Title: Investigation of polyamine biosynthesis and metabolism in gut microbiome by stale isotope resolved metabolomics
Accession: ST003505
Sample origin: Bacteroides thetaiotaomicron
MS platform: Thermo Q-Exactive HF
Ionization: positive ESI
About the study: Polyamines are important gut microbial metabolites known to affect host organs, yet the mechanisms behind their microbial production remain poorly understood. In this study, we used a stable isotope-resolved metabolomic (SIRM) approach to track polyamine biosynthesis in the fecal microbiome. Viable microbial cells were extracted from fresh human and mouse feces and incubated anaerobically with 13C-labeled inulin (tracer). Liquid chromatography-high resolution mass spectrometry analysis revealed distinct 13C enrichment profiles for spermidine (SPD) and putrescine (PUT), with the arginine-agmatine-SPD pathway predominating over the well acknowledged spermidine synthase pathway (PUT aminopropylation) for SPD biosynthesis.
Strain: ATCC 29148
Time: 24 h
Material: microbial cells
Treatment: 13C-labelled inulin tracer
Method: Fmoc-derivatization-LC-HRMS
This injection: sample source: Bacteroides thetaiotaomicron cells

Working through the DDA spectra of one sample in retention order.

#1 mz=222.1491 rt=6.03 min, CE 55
56.966 : 47
91.055 : 219 C7H7+
93.070 : 131 C7H9+
103.055 : 75 C8H7+
121.065 : 1000 C8H9O+
135.044 : 53 C8H7O2+
150.976 : 104
166.971 : 130
178.971 : 564
194.966 : 63
Which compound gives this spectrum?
The ion is C13H20NO2+.

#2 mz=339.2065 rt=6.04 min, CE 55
86.097 : 100 C5H12N+
91.055 : 151 C7H7+
165.070 : 52 C13H9+
178.078 : 1000 C14H10+•
179.086 : 315 C14H11+
193.101 : 586 C15H13+
203.887 : 72
215.049 : 72
216.053 : 62
234.124 : 119
What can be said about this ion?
The ion is C21H27N2O2+.

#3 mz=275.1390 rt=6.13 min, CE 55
91.055 : 568 C7H7+
118.066 : 320 C8H8N+
130.065 : 460 C9H8N+
132.081 : 376 C9H10N+
144.081 : 274 C10H10N+
146.060 : 1000 C9H8NO+
159.092 : 625 C10H11N2+
170.060 : 206 C11H8NO+
186.092 : 260 C12H12NO+
188.071 : 583 C11H10NO2+
What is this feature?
Ion C15H19N2O3+, likely [M+H]+ of C15H18N2O3; structure open.
Possible structures for C15H18N2O3 [M+H]+ (probability): C4:0 N-Acyl Tryptophan, CCCC(=O)NC(Cc1c[nH]c2ccccc12)C(=O)O (in silico) 0.07; 3-(1H-indol-3-yl)-2-(2-methylpropanamido)propanoic acid, CC(C)C(=O)NC(Cc1c[nH]c2ccccc12)C(=O)O 0.05; other 0.88

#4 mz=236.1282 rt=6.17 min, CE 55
56.966 : 21
91.055 : 24
103.055 : 51 C8H7+
120.081 : 1000 C8H10N+ phenylalanine immonium
121.084 : 35
130.065 : 24
131.049 : 27 C9H7O+
148.013 : 25
166.087 : 33 C9H12NO2+ (piece *NC(Cc1ccccc1)C(=O)O)
192.003 : 83
Which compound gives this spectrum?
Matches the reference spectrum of Phe-C4:0. Formula C13H17NO3, ion [M+H]+, structure CCCC(=O)NC(Cc1ccccc1)C(=O)O. Isomers are not excluded.

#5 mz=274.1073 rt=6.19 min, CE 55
91.055 : 1000 C7H7+
103.055 : 417 C8H7+
107.050 : 227 C7H7O+
130.065 : 246 C9H8N+
131.049 : 186 C9H7O+
146.060 : 225 C9H8NO+
158.097 : 241 C11H12N+
159.092 : 218
186.092 : 847 C12H12NO+
232.097 : 406 C13H14NO3+
Annotation?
The ion is C15H16NO4+.

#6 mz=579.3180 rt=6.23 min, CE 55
70.066 : 460 C4H8N+
84.081 : 188 C5H10N+
86.097 : 63 C5H12N+
116.071 : 48 C5H10NO2+
129.102 : 25
130.086 : 23
178.078 : 259 C14H10+•
179.086 : 1000 C14H11+
180.089 : 74
304.875 : 23
Which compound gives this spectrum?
The ion is C32H43N4O6+.

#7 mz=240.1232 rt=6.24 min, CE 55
69.071 : 364 C5H9+
84.045 : 226 C4H6NO+
84.960 : 164
91.055 : 196 C7H7+
96.045 : 840 C5H6NO+
110.060 : 254 C6H8NO+
126.055 : 356 C6H8NO2+
138.055 : 620 C7H8NO2+
152.107 : 1000 C9H14NO+
198.113 : 917 C10H16NO3+
What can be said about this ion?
Ion C12H18NO4+, likely [M+H]+ of C12H17NO4; structure open.

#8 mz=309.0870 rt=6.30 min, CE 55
99.045 : 104 C5H7O2+
180.081 : 126 C13H10N+
205.076 : 125 C14H9N2+
206.084 : 483 C14H10N2+•
207.092 : 116 C14H11N2+
217.077 : 71 C15H9N2+
234.079 : 76
235.087 : 127 C15H11N2O+
263.082 : 1000 C16H11N2O2+
264.085 : 76
Identity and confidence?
Ion C17H13N2O4+, likely [M+H]+ of C17H12N2O4; structure open.
Possible structures for C17H12N2O4 [M+H]+ (probability): Flazin, O=C(O)c1cc2c([nH]c3ccccc32)c(-c2ccc(CO)o2)n1 0.41; Chaetominedione, O=c1[nH]c(=O)c(-c2ccc(CO)o2)c2[nH]c3ccccc3cc1-2 0.14; O=C1c2ncccc2-c2[nH]c(=O)c3cc(CO)c(CO)cc3c21 0.09; other 0.36
